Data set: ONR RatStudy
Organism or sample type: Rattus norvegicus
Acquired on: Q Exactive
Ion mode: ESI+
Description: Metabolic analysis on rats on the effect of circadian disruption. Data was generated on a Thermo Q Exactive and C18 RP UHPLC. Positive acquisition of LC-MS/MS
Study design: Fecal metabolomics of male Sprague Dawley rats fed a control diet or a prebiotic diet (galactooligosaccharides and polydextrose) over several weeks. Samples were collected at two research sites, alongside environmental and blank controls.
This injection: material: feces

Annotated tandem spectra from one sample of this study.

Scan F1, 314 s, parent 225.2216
69.0703 31 C5H9+ (loss of C10H20O)
71.0859 100 C5H11+ (loss of C10H18O)
81.0701 27 C6H9+ (loss of C9H20O)
83.0858 25 C6H11+ (loss of C9H18O)
85.1013 33 C6H13+ (loss of C9H16O)
95.0856 36 C7H11+ (loss of C8H18O)
99.0806 80 C6H11O+ (loss of C9H18)
109.1012 31 C8H13+ (loss of C7H16O)
113.0962 25 C7H13O+ (loss of C8H16)
113.9638 75
117.9798 26
131.9741 24
141.9587 49
159.9693 44
161.9698 37
184.0248 48
200.9725 24
225.2215 24 C15H29O+ (precursor)
Best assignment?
The ion is C15H29O+.
Ranked candidates for C15H28O [M+H]+: 7% Pentadec-8-en-2-one, CCCCCCC=CCCCCCC(C)=O; 5% pentadec-9-en-2-one, CCCCCC=CCCCCCCC(C)=O; 5% Cyclopentadecanone, O=C1CCCCCCCCCCCCCC1; 83% other

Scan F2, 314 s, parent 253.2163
55.0548 21 C4H7+ (loss of C12H22O2)
57.0704 24 C4H9+ (loss of C12H20O2)
67.0547 27 C5H7+ (loss of C11H22O2)
69.0703 55 C5H9+ (loss of C11H20O2)
71.0859 100 C5H11+ (loss of C11H18O2)
81.0701 50 C6H9+ (loss of C10H20O2)
83.0857 37 C6H11+ (loss of C10H18O2)
85.1014 32 C6H13+ (loss of C10H16O2)
93.0700 18 C7H9+ (loss of C9H20O2)
95.0856 47 C7H11+ (loss of C9H18O2)
97.1013 30 C7H13+ (loss of C9H16O2)
99.0806 63 C6H11O+ (loss of C10H18O)
107.0856 14 C8H11+ (loss of C8H18O2)
109.1013 26 C8H13+ (loss of C8H16O2)
113.0962 24 C7H13O+ (loss of C9H16O)
121.1013 28 C9H13+ (loss of C7H16O2)
123.1169 17 C9H15+ (loss of C7H14O2)
133.1012 14 C10H13+ (loss of C6H16O2)
Best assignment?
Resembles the [M+H-H2O]+ spectrum of FA 18:2;O (m/z 279.2319); the precursor differs by -C2H2. That gives C16H29O2+. The link is tentative.

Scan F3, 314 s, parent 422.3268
81.0701 9 C6H9+
145.1013 40 C11H13+
147.1168 9 C11H15+
149.1326 14 C11H17+
199.1482 11 C15H19+
213.1641 11 C16H21+
215.1798 19 C16H23+
309.2572 100 C23H33+ (loss of C2H11NO4)
310.2606 26
319.2419 10 C24H31+ (loss of CH13NO4)
337.2525 28 C24H33O+ (loss of CH11NO3)
355.2636 75 C24H35O2+ (loss of CH9NO2)
356.2669 21
369.2792 23 C25H37O2+ (loss of 2 H2O + NH3)
373.2741 62 C24H37O3+ (loss of CH7NO)
374.2774 19
405.3003 50 C25H41O4+ (loss of NH3)
406.3036 16
What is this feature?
The ion is C25H44NO4+.

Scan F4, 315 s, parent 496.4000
69.0703 8 C5H9+
81.0702 12 C6H9+
95.0856 14 C7H11+
107.0857 8 C8H11+
109.1014 11 C8H13+
119.0855 7 C9H11+
145.1013 15 C11H13+
149.0960 11 C10H13O+
155.0105 14
159.1170 12 C12H15+
213.1640 13 C16H21+
227.1803 8 C17H23+
255.2111 8 C19H27+
345.2409 8
425.3421 100 C29H45O2+ (loss of H9NO3)
426.3451 37
443.3525 43 C29H47O3+ (loss of 2 H2O + NH3)
444.3560 15
What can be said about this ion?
Likely formula C29H50O5 ([M+NH4]+, ion C29H54NO5+).

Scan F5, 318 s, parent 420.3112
57.0704 33 C4H9+
69.0703 28 C5H9+
71.0859 51 C5H11+
81.0701 45 C6H9+
95.0856 37 C7H11+
107.0856 27 C8H11+
109.1013 47 C8H13+
121.1014 25 C9H13+
135.1170 25 C10H15+
145.1014 26 C11H13+
147.1170 52 C11H15+
149.0236 29 C8H5O3+
151.0756 56 C9H11O2+
159.1171 26 C12H15+
325.2526 70 C23H33O+ (loss of C2H9NO3)
371.2587 100 C24H35O3+ (loss of CH7NO)
372.2612 29
403.2832 45 C25H39O4+ (loss of NH3)
Identity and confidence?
The ion is C25H42NO4+. Likely class: Steroids and steroid derivatives.

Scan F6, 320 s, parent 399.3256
81.0701 45 C6H9+
83.0857 21 C6H11+
95.0856 54 C7H11+
107.0856 30 C8H11+
109.1013 37 C8H13+
119.0856 20 C9H11+
121.1013 33 C9H13+
133.1013 22 C10H13+
135.1169 42 C10H15+
147.1169 35 C11H15+
149.1327 34 C11H17+
161.1327 38 C12H17+
163.1484 20 C12H19+
175.1483 30 C13H19+
189.1640 27 C14H21+
203.1798 25 C15H23+ (loss of C12H20O2)
215.1797 37 C16H23+ (loss of C11H20O2)
399.3261 100 C27H43O2+ (precursor)
What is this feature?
Level 3: related to the [M+H-2H2O]+ ion of ChenoDeoxyCholic acid, CC(CCC(=O)O)C1CCC2C3C(O)CC4CC(O)CCC4(C)C3CCC12C, with +C3H6 (+42.0470 Da). That gives C27H43O2+. The scaffold is a hypothesis.

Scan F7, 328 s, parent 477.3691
58.0657 5 C3H8N+
59.0497 3
76.0760 72 C3H10NO+
81.0702 3
86.0602 3
95.0856 3
109.1014 3
119.0491 2
121.1013 2
136.0759 100 C8H10NO+
137.0794 8
221.1291 3
374.3061 4
459.3584 10 C28H47N2O3+ (loss of H2O)
460.3617 3
Identity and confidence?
Likely formula C28H48N2O4 ([M+H]+, ion C28H49N2O4+).

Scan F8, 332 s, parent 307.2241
57.0705 13 C4H9+
67.0548 1 C5H7+
69.0702 1 C5H9+
71.0859 9 C5H11+
81.0701 4 C6H9+
83.0858 1 C6H11+
85.1013 8 C6H13+
89.0599 8
90.9767 2
95.0854 3 C7H11+
107.0705 12 C4H11O3+
109.1015 2 C8H13+ (loss of C9H19NaO3)
121.1015 1 C9H13+ (loss of C8H19NaO3)
123.1173 1 C9H15+ (loss of C8H17NaO3)
147.1169 1 C11H15+ (loss of C6H17NaO3)
149.0242 4
180.1024 1
307.2242 100 C17H32NaO3+ (precursor)
What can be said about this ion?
The ion is C17H32NaO3+. Another ion of the same compound would help confirm this.

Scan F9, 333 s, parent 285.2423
57.0704 40 C4H9+
67.0546 24 C5H7+
69.0703 64 C5H9+
71.0859 90 C5H11+
81.0702 51 C6H9+
83.0857 51 C6H11+
85.1013 32 C6H13+
95.0857 59 C7H11+ (loss of C10H22O3)
97.1014 61 C7H13+ (loss of C10H20O3)
99.0806 60
109.1014 39 C8H13+ (loss of C9H20O3)
111.1172 23 C8H15+ (loss of C9H18O3)
121.1014 32 C9H13+ (loss of C8H20O3)
123.1170 26 C9H15+ (loss of C8H18O3)
217.1960 31 C16H25+ (loss of CH8O3)
243.2875 25
271.2264 100
272.2303 22
Which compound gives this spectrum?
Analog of Methyl 12-hydroxyoctadecanoate (CCCCCCC(O)CCCCCCCCCCC(=O)OC); mass difference -30.0470, -C2H6. So [M+H]+ of C17H32O3. The scaffold is a hypothesis.

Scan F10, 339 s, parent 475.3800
69.0703 28 C5H9+
81.0702 51 C6H9+
93.0701 23 C7H9+
95.0857 52 C7H11+
107.0857 37 C8H11+
109.1014 65 C8H13+
119.0857 17 C9H11+
121.1014 37 C9H13+
123.1170 100 C9H15+
133.1013 16 C10H13+
135.1170 31 C10H15+
141.0734 21
147.1169 21 C11H15+
149.1327 23 C11H17+
151.1120 17
161.1329 14 C12H17+
165.0912 20 C10H13O2+
175.1482 15 C13H19+
Which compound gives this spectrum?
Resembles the [M+H-H2O]+ spectrum of Protopanaxadiol (CC(C)=CCCC(C)(O)C1CCC2(C)C1C(O)CC1C3(C)CCC(O)C(C)(C)C3CCC12C, m/z 443.3884); the precursor differs by +O2. That gives C30H51O4+. Suggests two more oxygens. The formula is firmer than the structure.

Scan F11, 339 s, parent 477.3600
69.0703 32 C5H9+
81.0702 58 C6H9+
93.0700 21 C7H9+
95.0857 51 C7H11+
107.0856 34 C8H11+
109.1013 61 C8H13+
119.0857 20 C9H11+
121.1014 31 C9H13+
123.1170 100 C9H15+
133.1013 20 C10H13+
135.1171 30 C10H15+
147.1171 17 C11H15+
149.1328 18 C11H17+
159.1172 15 C12H15+
161.1329 13 C12H17+
165.0913 46 C10H13O2+
175.1488 15 C13H19+
397.3469 26 C28H45O+ (loss of CH4O4)
What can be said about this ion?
The ion is C29H49O5+. Another ion of the same compound would help confirm this.

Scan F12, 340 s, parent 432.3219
69.0703 15 C5H9+
81.0701 20 C6H9+
95.0857 24 C7H11+
107.0857 14 C8H11+
109.1012 21 C8H13+
119.0858 27 C9H11+
137.0599 38 C8H9O2+
138.0679 19 C8H10O2+•
149.0964 16 C10H13O+
165.0913 100 C10H13O2+
166.0948 14
177.0914 70 C11H13O2+
191.1069 21 C12H15O2+
205.1227 22 C13H17O2+
386.3182 17 C24H40N3O+ (loss of CH2O2)
397.3476 33
414.3112 34 C25H40N3O2+ (loss of H2O)
432.3235 47 C25H42N3O3+ (precursor)
Annotation?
Ion C25H42N3O3+; neutral C25H41N3O3, RDBE 7; structure open.

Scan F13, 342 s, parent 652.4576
57.0703 8 C4H9+
81.0703 8 C6H9+
109.1012 29 C8H13+
123.1169 23 C9H15+
133.1012 9 C10H13+
145.1010 8 C11H13+
173.1324 35 C13H17+
193.1210 8
253.1954 25 C19H25+
255.2108 25 C19H27+
271.2049 11 C19H27O+
299.1998 31 C20H27O2+
300.2047 23
301.2159 100 C20H29O2+
302.2187 25
317.2109 29 C20H29O3+
319.2237 9
337.1772 30
What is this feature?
Likely formula C40H58O6 ([M+NH4]+, ion C40H62NO6+).

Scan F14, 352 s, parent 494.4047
57.0704 27 C4H9+
69.0702 5 C5H9+
71.0859 27 C5H11+
73.0287 60 C3H5O2+
85.1015 24 C6H13+
89.0598 100
133.0860 59
137.0591 4
151.0958 4
153.0545 5 C8H9O3+
155.0105 6
177.1126 14
239.1485 48 C10H23O6+
240.1529 5
264.9177 4
447.3455 4
449.3834 13 C25H53O6+ (loss of CH3NO)
450.3867 4
What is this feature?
Likely formula C26H52O7 ([M+NH4]+, ion C26H56NO7+). Likely class: Carboxylic acids and derivatives.
Ranked candidates for C26H52O7 [M+NH4]+: 9% CCCCCCCCCCCCCCCOCCOCCOCCOCCOCCOC=O (in silico); 5% CCCCCCCCCCCCCCCC(=O)OCCOCCOCCOCCOCCO; 86% other

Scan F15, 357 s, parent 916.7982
55.0548 21 C4H7+
67.0547 72 C5H7+
69.0702 44 C5H9+
79.0548 26 C6H7+
81.0702 100 C6H9+
83.0858 40 C6H11+
93.0701 39 C7H9+
95.0856 98 C7H11+
97.1013 35 C7H13+
107.0859 27 C8H11+
109.1012 54 C8H13+
121.1013 39 C9H13+
123.1167 24 C9H15+
135.1167 28 C10H15+
263.2366 15 C18H31O+
599.5103 31
601.5190 48 C39H69O4+
602.5247 21
Identity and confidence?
The ion is C57H106NO7+. Likely class: Glycerolipids.

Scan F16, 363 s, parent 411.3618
57.0705 4
67.0546 11 C5H7+
69.0705 2
81.0701 4 C6H9+
95.0857 3
109.1014 100 C8H13+
110.1046 8
111.0806 3
125.0966 2
127.1124 2
133.1016 3
149.8999 2
177.1277 2
289.2525 3
347.9203 2
393.3502 2
411.3625 12 C29H47O+ (precursor)
Best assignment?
Ion formula probably C29H47O+.

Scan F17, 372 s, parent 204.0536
121.0163 9 C4H6KN2+ (loss of C4H5NO)
121.0761 3
139.0268 13 C4H8KN2O+ (loss of C4H3N)
162.0429 100 C6H9KN3+ (loss of C2H2O)
162.1033 3
163.0473 6
163.0865 2
163.0983 5
What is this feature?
The ion is C8H11KN3O+. Another ion of the same compound would help confirm this.

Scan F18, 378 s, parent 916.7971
55.0547 28 C4H7+
67.0547 68 C5H7+
69.0703 54 C5H9+
79.0546 22 C6H7+
81.0702 93 C6H9+
83.0857 43 C6H11+
93.0700 25 C7H9+
95.0856 100 C7H11+
97.1013 35 C7H13+
107.0855 27 C8H11+
109.1014 61 C8H13+
121.1012 42 C9H13+
123.1169 27 C9H15+
135.1169 46 C10H15+
339.2911 22 C21H39O3+
599.5102 28
601.5192 68 C39H69O4+
602.5248 25
What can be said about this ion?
The ion is C57H106NO7+.

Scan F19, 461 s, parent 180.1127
56.0500 13 C3H6N+ (loss of C6H8N2O)
59.0609 18 C2H7N2+ (loss of C7H7NO)
82.0653 9 C5H8N+ (loss of C4H6N2O)
97.0761 27 C5H9N2+ (loss of C4H5NO)
109.0761 10 C6H9N2+ (loss of C3H5NO)
121.0646 17 C8H9O+ (loss of CH5N3)
121.0757 18 C7H9N2+ (loss of C2H5NO)
122.0964 12 C8H12N+ (loss of CH2N2O)
123.0913 9 C7H11N2+ (loss of C2H3NO)
137.1073 15 C8H13N2+ (loss of HNCO)
138.1024 55 C7H12N3+ (loss of C2H2O)
138.9927 13
139.0862 18 C7H11N2O+ (loss of C2H3N)
139.0974 20
139.1228 18
162.1023 22 C9H12N3+ (loss of H2O)
163.0860 10 C9H11N2O+ (loss of NH3)
180.1127 100 C9H14N3O+ (precursor)
Which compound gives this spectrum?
The ion is C9H14N3O+.
